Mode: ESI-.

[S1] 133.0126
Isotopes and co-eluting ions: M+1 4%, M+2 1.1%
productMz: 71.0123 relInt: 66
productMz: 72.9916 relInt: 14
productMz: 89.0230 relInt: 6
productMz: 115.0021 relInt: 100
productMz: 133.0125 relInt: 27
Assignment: Ion formula C4H5O5-; adduct and structure open. Estimated probability 0.92. Retention time: 8.6 min. Energy setting: 30.
Peak assignments: m/z 71.0123 C3H3O2- (loss of CH2O3); m/z 72.9916 C2HO3- (loss of C2H4O2); m/z 89.0230 C3H5O3- (loss of CO2); m/z 115.0021 C4H3O4- (loss of H2O); m/z 133.0125 C4H5O5- precursor

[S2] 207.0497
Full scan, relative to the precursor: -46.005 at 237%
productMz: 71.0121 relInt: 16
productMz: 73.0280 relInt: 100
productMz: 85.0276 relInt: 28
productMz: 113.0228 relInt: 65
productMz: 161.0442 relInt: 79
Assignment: Ion formula C7H11O7-; adduct and structure open. Estimated probability 1.00. Retention time: 8.6 min. Energy setting: 30.
Peak assignments: m/z 71.0121 C3H3O2-; m/z 73.0280 C3H5O2-; m/z 85.0276 C4H5O2-; m/z 113.0228 C5H5O3- (loss of C2H6O4); m/z 161.0442 C6H9O5- (loss of CH2O2)

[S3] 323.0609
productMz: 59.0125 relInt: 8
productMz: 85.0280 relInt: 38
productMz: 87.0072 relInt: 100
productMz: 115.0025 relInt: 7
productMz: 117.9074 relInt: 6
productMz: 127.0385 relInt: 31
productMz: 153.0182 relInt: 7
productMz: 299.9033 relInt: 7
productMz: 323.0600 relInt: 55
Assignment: Likely formula C11H16O11 ([M-H]-, ion C11H15O11-). Estimated probability 0.93. Retention time: 8.6 min. Energy setting: 30.
Peak assignments: m/z 59.0125 C2H3O2-; m/z 85.0280 C4H5O2-; m/z 87.0072 C3H3O3-; m/z 115.0025 C4H3O4-; m/z 127.0385 C6H7O3-; m/z 153.0182 C7H5O4-; m/z 323.0600 C11H15O11- precursor
Possible structures for C11H16O11 [M-H]- (probability): O=C(O)CC(O)(CC(=O)C(=O)C(O)C(O)C(O)CO)C(=O)O (in silico), p=6%; CC(=O)C(=O)OOC(=O)CC1(O)OC(CO)C(O)C(O)C1O, p=5%; not listed, p=89%

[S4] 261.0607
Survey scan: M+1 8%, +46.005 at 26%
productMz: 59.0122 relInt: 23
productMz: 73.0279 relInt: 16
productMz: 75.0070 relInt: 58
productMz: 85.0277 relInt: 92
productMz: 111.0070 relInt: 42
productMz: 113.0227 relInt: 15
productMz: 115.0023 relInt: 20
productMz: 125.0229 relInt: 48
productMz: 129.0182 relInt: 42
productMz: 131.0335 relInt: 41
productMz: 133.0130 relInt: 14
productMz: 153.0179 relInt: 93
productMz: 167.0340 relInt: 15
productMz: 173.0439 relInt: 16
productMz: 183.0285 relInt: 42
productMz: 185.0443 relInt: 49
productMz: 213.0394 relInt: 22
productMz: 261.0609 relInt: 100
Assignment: Ion formula C10H13O8-; adduct and structure open. Estimated probability 0.99. Retention time: 8.6 min. Energy setting: 30.
Peak assignments: m/z 59.0122 C2H3O2-; m/z 73.0279 C3H5O2-; m/z 75.0070 C2H3O3-; m/z 85.0277 C4H5O2-; m/z 111.0070 C5H3O3-; m/z 113.0227 C5H5O3-; m/z 115.0023 C4H3O4-; m/z 125.0229 C6H5O3-; m/z 129.0182 C5H5O4-; m/z 131.0335 C5H7O4-; m/z 133.0130 C4H5O5-; m/z 153.0179 C7H5O4-; m/z 167.0340 C8H7O4- (loss of C2H6O4); m/z 173.0439 C7H9O5- (loss of C3H4O3); m/z 183.0285 C8H7O5- (loss of C2H6O3); m/z 185.0443 C8H9O5- (loss of C2H4O3); m/z 213.0394 C9H9O6- (loss of CH4O2); m/z 261.0609 C10H13O8- precursor

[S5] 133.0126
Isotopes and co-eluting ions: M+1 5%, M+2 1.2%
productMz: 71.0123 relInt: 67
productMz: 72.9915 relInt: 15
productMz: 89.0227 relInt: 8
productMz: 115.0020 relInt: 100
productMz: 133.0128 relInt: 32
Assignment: Ion formula C4H5O5-; adduct and structure open. Estimated probability 0.92. Retention time: 8.6 min. Energy setting: 30.
Peak assignments: m/z 71.0123 C3H3O2- (loss of CH2O3); m/z 72.9915 C2HO3- (loss of C2H4O2); m/z 89.0227 C3H5O3- (loss of CO2); m/z 115.0020 C4H3O4- (loss of H2O); m/z 133.0128 C4H5O5- precursor

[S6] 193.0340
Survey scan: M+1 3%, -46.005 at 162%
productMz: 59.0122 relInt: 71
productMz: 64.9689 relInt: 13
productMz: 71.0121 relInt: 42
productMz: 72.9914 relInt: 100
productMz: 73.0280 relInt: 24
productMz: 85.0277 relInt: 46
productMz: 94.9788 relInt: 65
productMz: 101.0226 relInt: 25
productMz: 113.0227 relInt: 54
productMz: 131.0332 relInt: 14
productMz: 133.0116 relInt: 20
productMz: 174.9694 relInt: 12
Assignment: Ion formula C6H9O7-; adduct and structure open. Class: Organooxygen compounds. Estimated probability 1.00. Retention time: 8.7 min. Energy setting: 30.
Peak assignments: m/z 59.0122 C2H3O2-; m/z 71.0121 C3H3O2-; m/z 72.9914 C2HO3-; m/z 73.0280 C3H5O2-; m/z 85.0277 C4H5O2-; m/z 101.0226 C4H5O3- (loss of C2H4O4); m/z 113.0227 C5H5O3- (loss of CH4O4); m/z 131.0332 C5H7O4- (loss of CH2O3); m/z 133.0116 C4H5O5- (loss of C2H4O2)

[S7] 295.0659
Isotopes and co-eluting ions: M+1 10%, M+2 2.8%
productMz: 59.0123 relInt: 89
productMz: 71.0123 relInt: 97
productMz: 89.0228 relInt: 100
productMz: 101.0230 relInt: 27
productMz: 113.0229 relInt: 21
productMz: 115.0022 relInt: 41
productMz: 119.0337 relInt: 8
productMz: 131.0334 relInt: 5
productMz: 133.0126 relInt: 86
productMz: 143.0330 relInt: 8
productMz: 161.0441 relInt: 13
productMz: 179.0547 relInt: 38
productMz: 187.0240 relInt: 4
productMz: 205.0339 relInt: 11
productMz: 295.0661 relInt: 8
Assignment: Ion formula C10H15O10-; adduct and structure open. Estimated probability 1.00. Retention time: 8.7 min. Energy setting: 30.
Peak assignments: m/z 59.0123 C2H3O2-; m/z 71.0123 C3H3O2-; m/z 89.0228 C3H5O3-; m/z 101.0230 C4H5O3-; m/z 113.0229 C5H5O3-; m/z 115.0022 C4H3O4-; m/z 119.0337 C4H7O4-; m/z 131.0334 C5H7O4-; m/z 133.0126 C4H5O5-; m/z 143.0330 C6H7O4-; m/z 161.0441 C6H9O5-; m/z 179.0547 C6H11O6-; m/z 187.0240 C7H7O6-; m/z 205.0339 C7H9O7- (loss of C3H6O3); m/z 295.0661 C10H15O10- precursor

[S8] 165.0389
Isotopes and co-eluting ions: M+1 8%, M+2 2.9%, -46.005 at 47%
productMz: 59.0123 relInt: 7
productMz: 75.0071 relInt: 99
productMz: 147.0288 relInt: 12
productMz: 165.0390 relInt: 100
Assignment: Ion formula C5H9O6-; adduct and structure open. Estimated probability 1.00. Retention time: 8.7 min. Energy setting: 30.
Peak assignments: m/z 59.0123 C2H3O2-; m/z 75.0071 C2H3O3- (loss of C3H6O3); m/z 147.0288 C5H7O5- (loss of H2O); m/z 165.0390 C5H9O6- precursor

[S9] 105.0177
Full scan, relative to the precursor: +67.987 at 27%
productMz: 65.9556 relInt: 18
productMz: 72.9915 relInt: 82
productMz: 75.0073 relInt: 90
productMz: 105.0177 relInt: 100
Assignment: Ion formula C3H5O4-; adduct and structure open. Estimated probability 1.00. Retention time: 8.7 min. Energy setting: 30.
Peak assignments: m/z 72.9915 C2HO3- (loss of CH4O); m/z 75.0073 C2H3O3- (loss of CH2O); m/z 105.0177 C3H5O4- precursor

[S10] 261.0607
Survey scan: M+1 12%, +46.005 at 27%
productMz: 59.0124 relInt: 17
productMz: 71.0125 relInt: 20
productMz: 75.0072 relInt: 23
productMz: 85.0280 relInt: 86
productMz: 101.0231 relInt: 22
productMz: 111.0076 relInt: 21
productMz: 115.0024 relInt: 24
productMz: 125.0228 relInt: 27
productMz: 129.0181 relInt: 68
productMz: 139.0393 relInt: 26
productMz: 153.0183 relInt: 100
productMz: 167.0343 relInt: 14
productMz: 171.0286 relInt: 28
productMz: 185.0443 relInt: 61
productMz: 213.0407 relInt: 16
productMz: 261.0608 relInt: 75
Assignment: Likely formula C10H14O8 ([M-H]-, ion C10H13O8-). Estimated probability 0.90. Retention time: 8.7 min. Energy setting: 30.
Peak assignments: m/z 59.0124 C2H3O2-; m/z 71.0125 C3H3O2-; m/z 75.0072 C2H3O3-; m/z 85.0280 C4H5O2-; m/z 101.0231 C4H5O3-; m/z 111.0076 C5H3O3-; m/z 115.0024 C4H3O4-; m/z 125.0228 C6H5O3-; m/z 129.0181 C5H5O4-; m/z 139.0393 C7H7O3-; m/z 153.0183 C7H5O4-; m/z 167.0343 C8H7O4- (loss of C2H6O4); m/z 171.0286 C7H7O5- (loss of C3H6O3); m/z 185.0443 C8H9O5- (loss of C2H4O3); m/z 213.0407 C9H9O6- (loss of CH4O2); m/z 261.0608 C10H13O8- precursor

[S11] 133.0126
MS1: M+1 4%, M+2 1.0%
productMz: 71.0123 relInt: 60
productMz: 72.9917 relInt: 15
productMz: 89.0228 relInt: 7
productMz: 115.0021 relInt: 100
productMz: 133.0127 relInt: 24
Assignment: Ion formula C4H5O5-; adduct and structure open. Estimated probability 0.92. Retention time: 8.7 min. Energy setting: 30.
Peak assignments: m/z 71.0123 C3H3O2- (loss of CH2O3); m/z 72.9917 C2HO3- (loss of C2H4O2); m/z 89.0228 C3H5O3- (loss of CO2); m/z 115.0021 C4H3O4- (loss of H2O); m/z 133.0127 C4H5O5- precursor

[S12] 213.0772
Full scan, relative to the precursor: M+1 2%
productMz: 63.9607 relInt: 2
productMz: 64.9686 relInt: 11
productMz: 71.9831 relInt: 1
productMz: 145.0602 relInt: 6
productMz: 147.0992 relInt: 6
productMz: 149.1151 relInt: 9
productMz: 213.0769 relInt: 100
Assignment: Not annotated. Retention time: 8.7 min. Energy setting: 30.

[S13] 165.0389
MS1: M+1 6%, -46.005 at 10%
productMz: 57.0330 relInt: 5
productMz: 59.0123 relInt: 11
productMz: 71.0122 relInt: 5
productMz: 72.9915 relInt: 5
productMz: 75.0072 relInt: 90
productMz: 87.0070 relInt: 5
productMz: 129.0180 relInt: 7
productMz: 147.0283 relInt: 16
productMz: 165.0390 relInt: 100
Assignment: Ion formula C5H9O6-; adduct and structure open. Class: Organooxygen compounds. Estimated probability 1.00. Retention time: 8.7 min. Energy setting: 30.
Peak assignments: m/z 57.0330 C3H5O-; m/z 59.0123 C2H3O2-; m/z 71.0122 C3H3O2- (loss of C2H6O4); m/z 72.9915 C2HO3- (loss of C3H8O3); m/z 75.0072 C2H3O3- (loss of C3H6O3); m/z 87.0070 C3H3O3- (loss of C2H6O3); m/z 129.0180 C5H5O4- (loss of 2 H2O); m/z 147.0283 C5H7O5- (loss of H2O); m/z 165.0390 C5H9O6- precursor

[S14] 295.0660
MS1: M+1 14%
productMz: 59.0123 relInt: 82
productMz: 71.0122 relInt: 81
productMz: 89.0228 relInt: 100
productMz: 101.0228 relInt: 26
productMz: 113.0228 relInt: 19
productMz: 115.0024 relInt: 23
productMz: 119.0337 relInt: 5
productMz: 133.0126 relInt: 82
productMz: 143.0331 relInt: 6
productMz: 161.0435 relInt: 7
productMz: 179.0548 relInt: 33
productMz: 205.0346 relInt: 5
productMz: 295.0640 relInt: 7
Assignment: Ion formula C10H15O10-; adduct and structure open. Estimated probability 1.00. Retention time: 8.7 min. Energy setting: 30.
Peak assignments: m/z 59.0123 C2H3O2-; m/z 71.0122 C3H3O2-; m/z 89.0228 C3H5O3-; m/z 101.0228 C4H5O3-; m/z 113.0228 C5H5O3-; m/z 115.0024 C4H3O4-; m/z 119.0337 C4H7O4-; m/z 133.0126 C4H5O5-; m/z 143.0331 C6H7O4-; m/z 161.0435 C6H9O5-; m/z 179.0548 C6H11O6-; m/z 205.0346 C7H9O7- (loss of C3H6O3); m/z 295.0640 C10H15O10- precursor

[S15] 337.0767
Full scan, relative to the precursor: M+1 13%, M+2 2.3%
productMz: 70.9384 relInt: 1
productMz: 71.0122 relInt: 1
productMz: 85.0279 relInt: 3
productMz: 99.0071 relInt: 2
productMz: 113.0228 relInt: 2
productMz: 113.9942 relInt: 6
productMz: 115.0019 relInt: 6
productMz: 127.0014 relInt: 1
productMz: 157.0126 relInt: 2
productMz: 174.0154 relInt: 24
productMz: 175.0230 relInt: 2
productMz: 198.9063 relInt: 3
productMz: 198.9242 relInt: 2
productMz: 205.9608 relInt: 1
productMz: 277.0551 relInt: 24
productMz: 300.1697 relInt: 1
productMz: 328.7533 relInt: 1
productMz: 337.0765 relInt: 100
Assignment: [M-H]- of C12H18O11. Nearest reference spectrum ascorbyl glucoside, O=C1OC(C(O)CO)C(O)=C1OC1OC(CO)C(O)C(O)C1O; the fit is partial, so an isomer is as likely. Compound class: Lipids and lipid-like molecules / Fatty Acyls. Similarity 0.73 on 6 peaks. Retention time: 8.7 min. Energy setting: 30.
Peak assignments: m/z 71.0122 C3H3O2-; m/z 99.0071 C4H3O3-; m/z 113.0228 C5H5O3-; m/z 157.0126 C6H5O5-; m/z 277.0551 C10H13O9- (loss of C2H4O2); m/z 337.0765 C12H17O11- precursor

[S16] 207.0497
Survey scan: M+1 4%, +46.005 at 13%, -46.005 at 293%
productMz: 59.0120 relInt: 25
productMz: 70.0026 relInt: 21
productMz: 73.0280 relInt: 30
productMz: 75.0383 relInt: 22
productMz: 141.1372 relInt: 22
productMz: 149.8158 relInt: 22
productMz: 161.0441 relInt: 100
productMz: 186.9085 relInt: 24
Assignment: Ion formula C7H11O7-; adduct and structure open. Estimated probability 0.99. Retention time: 8.7 min. Energy setting: 30.
Peak assignments: m/z 59.0120 C2H3O2-; m/z 73.0280 C3H5O2-; m/z 161.0441 C6H9O5- (loss of CH2O2)

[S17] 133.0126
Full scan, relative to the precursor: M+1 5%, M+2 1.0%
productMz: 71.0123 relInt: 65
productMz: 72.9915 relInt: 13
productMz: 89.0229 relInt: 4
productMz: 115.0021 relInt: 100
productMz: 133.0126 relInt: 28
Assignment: Ion formula C4H5O5-; adduct and structure open. Estimated probability 0.92. Retention time: 8.7 min. Energy setting: 30.
Peak assignments: m/z 71.0123 C3H3O2- (loss of CH2O3); m/z 72.9915 C2HO3- (loss of C2H4O2); m/z 89.0229 C3H5O3- (loss of CO2); m/z 115.0021 C4H3O4- (loss of H2O); m/z 133.0126 C4H5O5- precursor

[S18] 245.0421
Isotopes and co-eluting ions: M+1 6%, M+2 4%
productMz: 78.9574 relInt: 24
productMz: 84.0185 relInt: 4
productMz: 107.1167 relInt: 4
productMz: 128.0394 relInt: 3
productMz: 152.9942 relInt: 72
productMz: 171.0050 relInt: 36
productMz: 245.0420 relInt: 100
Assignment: Ion formula C6H14O8P-; adduct and structure open. Estimated probability 1.00. Retention time: 8.7 min. Energy setting: 30.
Peak assignments: m/z 78.9574 O3P-; m/z 152.9942 C3H6O5P- (loss of C3H8O3); m/z 171.0050 C3H8O6P- (loss of C3H6O2); m/z 245.0420 C6H14O8P- precursor

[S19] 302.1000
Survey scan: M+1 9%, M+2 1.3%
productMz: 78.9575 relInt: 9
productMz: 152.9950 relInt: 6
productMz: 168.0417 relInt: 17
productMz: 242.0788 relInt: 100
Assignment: Ion formula C9H21NO8P-; adduct and structure open. Class: Organic phosphoric acids and derivatives. Estimated probability 1.00. Retention time: 8.7 min. Energy setting: 30.
Peak assignments: m/z 78.9575 O3P-; m/z 152.9950 C3H6O5P-; m/z 168.0417 C4H11NO4P-; m/z 242.0788 C7H17NO6P- (loss of C2H4O2)
Possible structures (probability): Glycero-3-phosphocholine, C[N+](C)(C)CCOP(=O)([O-])OCC(O)CO as [M+HCOO]-, p=28%; CN(C)CCOP(=O)(O)OCC(O)CO as [M+CH3COO]-, p=9%; beta-glycerylphosphocholine, C[N+](C)(C)CCOP(=O)([O-])OC(CO)CO as [M+HCOO]-, p=5%; not listed, p=58%

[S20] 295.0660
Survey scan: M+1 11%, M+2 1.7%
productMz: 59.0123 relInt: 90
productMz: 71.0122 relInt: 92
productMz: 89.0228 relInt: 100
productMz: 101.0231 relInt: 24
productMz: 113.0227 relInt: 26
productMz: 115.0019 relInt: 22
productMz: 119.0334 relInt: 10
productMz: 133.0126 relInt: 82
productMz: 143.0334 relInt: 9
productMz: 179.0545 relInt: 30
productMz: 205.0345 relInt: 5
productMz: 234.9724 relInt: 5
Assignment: Ion formula C10H15O10-; adduct and structure open. Estimated probability 1.00. Retention time: 8.8 min. Energy setting: 30.
Peak assignments: m/z 59.0123 C2H3O2-; m/z 71.0122 C3H3O2-; m/z 89.0228 C3H5O3-; m/z 101.0231 C4H5O3-; m/z 113.0227 C5H5O3-; m/z 115.0019 C4H3O4-; m/z 119.0334 C4H7O4-; m/z 133.0126 C4H5O5-; m/z 143.0334 C6H7O4-; m/z 179.0545 C6H11O6-; m/z 205.0345 C7H9O7- (loss of C3H6O3)

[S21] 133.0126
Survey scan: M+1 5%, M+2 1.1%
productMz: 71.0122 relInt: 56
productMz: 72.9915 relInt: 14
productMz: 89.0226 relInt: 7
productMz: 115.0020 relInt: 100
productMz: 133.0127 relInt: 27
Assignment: Ion formula C4H5O5-; adduct and structure open. Estimated probability 0.92. Retention time: 8.8 min. Energy setting: 30.
Peak assignments: m/z 71.0122 C3H3O2- (loss of CH2O3); m/z 72.9915 C2HO3- (loss of C2H4O2); m/z 89.0226 C3H5O3- (loss of CO2); m/z 115.0020 C4H3O4- (loss of H2O); m/z 133.0127 C4H5O5- precursor

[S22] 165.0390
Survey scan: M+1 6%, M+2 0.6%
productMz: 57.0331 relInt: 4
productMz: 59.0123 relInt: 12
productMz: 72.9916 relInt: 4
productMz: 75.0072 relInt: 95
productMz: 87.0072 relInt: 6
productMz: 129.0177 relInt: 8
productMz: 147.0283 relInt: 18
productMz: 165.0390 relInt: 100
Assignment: Ion formula C5H9O6-; adduct and structure open. Class: Organooxygen compounds. Estimated probability 1.00. Retention time: 8.8 min. Energy setting: 30.
Peak assignments: m/z 57.0331 C3H5O-; m/z 59.0123 C2H3O2-; m/z 72.9916 C2HO3- (loss of C3H8O3); m/z 75.0072 C2H3O3- (loss of C3H6O3); m/z 87.0072 C3H3O3- (loss of C2H6O3); m/z 129.0177 C5H5O4- (loss of 2 H2O); m/z 147.0283 C5H7O5- (loss of H2O); m/z 165.0390 C5H9O6- precursor

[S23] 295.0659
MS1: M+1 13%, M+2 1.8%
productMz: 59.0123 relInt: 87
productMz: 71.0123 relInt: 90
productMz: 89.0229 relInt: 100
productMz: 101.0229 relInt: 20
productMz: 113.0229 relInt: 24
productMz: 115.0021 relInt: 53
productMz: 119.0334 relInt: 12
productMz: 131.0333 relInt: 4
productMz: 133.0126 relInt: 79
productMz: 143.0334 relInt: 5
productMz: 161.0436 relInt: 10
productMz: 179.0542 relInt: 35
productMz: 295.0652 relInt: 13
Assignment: Ion formula C10H15O10-; adduct and structure open. Estimated probability 1.00. Retention time: 8.8 min. Energy setting: 30.
Peak assignments: m/z 59.0123 C2H3O2-; m/z 71.0123 C3H3O2-; m/z 89.0229 C3H5O3-; m/z 101.0229 C4H5O3-; m/z 113.0229 C5H5O3-; m/z 115.0021 C4H3O4-; m/z 119.0334 C4H7O4-; m/z 131.0333 C5H7O4-; m/z 133.0126 C4H5O5-; m/z 143.0334 C6H7O4-; m/z 161.0436 C6H9O5-; m/z 179.0542 C6H11O6-; m/z 295.0652 C10H15O10- precursor

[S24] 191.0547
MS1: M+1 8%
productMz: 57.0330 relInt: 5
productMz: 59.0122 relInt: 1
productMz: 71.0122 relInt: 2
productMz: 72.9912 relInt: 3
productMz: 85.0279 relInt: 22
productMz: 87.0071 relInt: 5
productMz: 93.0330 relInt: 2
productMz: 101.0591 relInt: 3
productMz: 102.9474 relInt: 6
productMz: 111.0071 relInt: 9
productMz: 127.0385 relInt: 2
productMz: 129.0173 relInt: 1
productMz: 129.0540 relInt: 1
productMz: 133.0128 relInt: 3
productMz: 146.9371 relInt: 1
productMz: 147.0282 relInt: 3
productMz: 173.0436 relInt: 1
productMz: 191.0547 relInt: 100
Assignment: Likely formula C7H12O6 ([M-H]-, ion C7H11O6-). Estimated probability 0.97. Retention time: 8.8 min. Energy setting: 30.
Peak assignments: m/z 57.0330 C3H5O-; m/z 59.0122 C2H3O2-; m/z 71.0122 C3H3O2-; m/z 72.9912 C2HO3-; m/z 85.0279 C4H5O2-; m/z 87.0071 C3H3O3-; m/z 93.0330 C6H5O- (loss of CH6O5); m/z 101.0591 C5H9O2- (loss of C2H2O4); m/z 111.0071 C5H3O3- (loss of C2H8O3); m/z 127.0385 C6H7O3- (loss of CH2O2 + H2O); m/z 129.0173 C5H5O4- (loss of C2H6O2); m/z 129.0540 C6H9O3- (loss of CH2O3); m/z 133.0128 C4H5O5- (loss of C3H6O); m/z 147.0282 C5H7O5- (loss of C2H4O); m/z 173.0436 C7H9O5- (loss of H2O); m/z 191.0547 C7H11O6- precursor
Possible structures for C7H12O6 [M-H]- (probability): Quinic acid, O=C(O)C1(O)CC(O)C(O)C(O)C1, p=40%; not listed, p=60%

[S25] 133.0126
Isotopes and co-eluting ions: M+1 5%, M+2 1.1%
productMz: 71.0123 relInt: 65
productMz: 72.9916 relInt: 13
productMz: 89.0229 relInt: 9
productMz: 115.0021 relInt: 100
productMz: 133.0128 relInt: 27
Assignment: Ion formula C4H5O5-; adduct and structure open. Estimated probability 0.92. Retention time: 8.8 min. Energy setting: 30.
Peak assignments: m/z 71.0123 C3H3O2- (loss of CH2O3); m/z 72.9916 C2HO3- (loss of C2H4O2); m/z 89.0229 C3H5O3- (loss of CO2); m/z 115.0021 C4H3O4- (loss of H2O); m/z 133.0128 C4H5O5- precursor

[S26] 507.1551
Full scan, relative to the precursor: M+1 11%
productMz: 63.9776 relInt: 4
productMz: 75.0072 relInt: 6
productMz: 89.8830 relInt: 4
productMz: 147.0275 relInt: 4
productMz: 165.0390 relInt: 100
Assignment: Unknown. Retention time: 8.9 min. Energy setting: 30.

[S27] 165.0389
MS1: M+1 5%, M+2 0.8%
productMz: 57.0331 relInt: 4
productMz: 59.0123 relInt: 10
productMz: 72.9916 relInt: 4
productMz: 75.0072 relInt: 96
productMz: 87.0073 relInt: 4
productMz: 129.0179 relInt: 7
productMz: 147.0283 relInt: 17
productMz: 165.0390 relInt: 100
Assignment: Ion formula C5H9O6-; adduct and structure open. Class: Organooxygen compounds. Estimated probability 1.00. Retention time: 8.9 min. Energy setting: 30.
Peak assignments: m/z 57.0331 C3H5O-; m/z 59.0123 C2H3O2-; m/z 72.9916 C2HO3- (loss of C3H8O3); m/z 75.0072 C2H3O3- (loss of C3H6O3); m/z 87.0073 C3H3O3- (loss of C2H6O3); m/z 129.0179 C5H5O4- (loss of 2 H2O); m/z 147.0283 C5H7O5- (loss of H2O); m/z 165.0390 C5H9O6- precursor

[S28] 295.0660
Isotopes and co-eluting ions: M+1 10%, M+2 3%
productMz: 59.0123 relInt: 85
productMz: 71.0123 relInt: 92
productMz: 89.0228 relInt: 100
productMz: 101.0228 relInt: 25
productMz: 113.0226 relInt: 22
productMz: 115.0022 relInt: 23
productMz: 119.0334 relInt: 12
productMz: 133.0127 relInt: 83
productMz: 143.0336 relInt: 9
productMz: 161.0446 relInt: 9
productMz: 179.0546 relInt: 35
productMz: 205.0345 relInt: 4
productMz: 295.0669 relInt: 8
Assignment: Ion formula C10H15O10-; adduct and structure open. Estimated probability 1.00. Retention time: 8.9 min. Energy setting: 30.
Peak assignments: m/z 59.0123 C2H3O2-; m/z 71.0123 C3H3O2-; m/z 89.0228 C3H5O3-; m/z 101.0228 C4H5O3-; m/z 113.0226 C5H5O3-; m/z 115.0022 C4H3O4-; m/z 119.0334 C4H7O4-; m/z 133.0127 C4H5O5-; m/z 143.0336 C6H7O4-; m/z 161.0446 C6H9O5-; m/z 179.0546 C6H11O6-; m/z 205.0345 C7H9O7- (loss of C3H6O3); m/z 295.0669 C10H15O10- precursor

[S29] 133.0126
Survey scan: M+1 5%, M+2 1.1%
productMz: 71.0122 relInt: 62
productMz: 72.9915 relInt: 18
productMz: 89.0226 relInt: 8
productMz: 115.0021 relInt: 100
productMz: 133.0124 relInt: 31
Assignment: Ion formula C4H5O5-; adduct and structure open. Estimated probability 0.92. Retention time: 8.9 min. Energy setting: 30.
Peak assignments: m/z 71.0122 C3H3O2- (loss of CH2O3); m/z 72.9915 C2HO3- (loss of C2H4O2); m/z 89.0226 C3H5O3- (loss of CO2); m/z 115.0021 C4H3O4- (loss of H2O); m/z 133.0124 C4H5O5- precursor

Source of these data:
Species: Homo sapiens
MS platform: Thermo Q Exactive Plus Orbitrap
Method: HILIC, negative mode
Material: jejunum lumen supernatant
Time: time point 5
Sample: factor: Time point 5
Dataset: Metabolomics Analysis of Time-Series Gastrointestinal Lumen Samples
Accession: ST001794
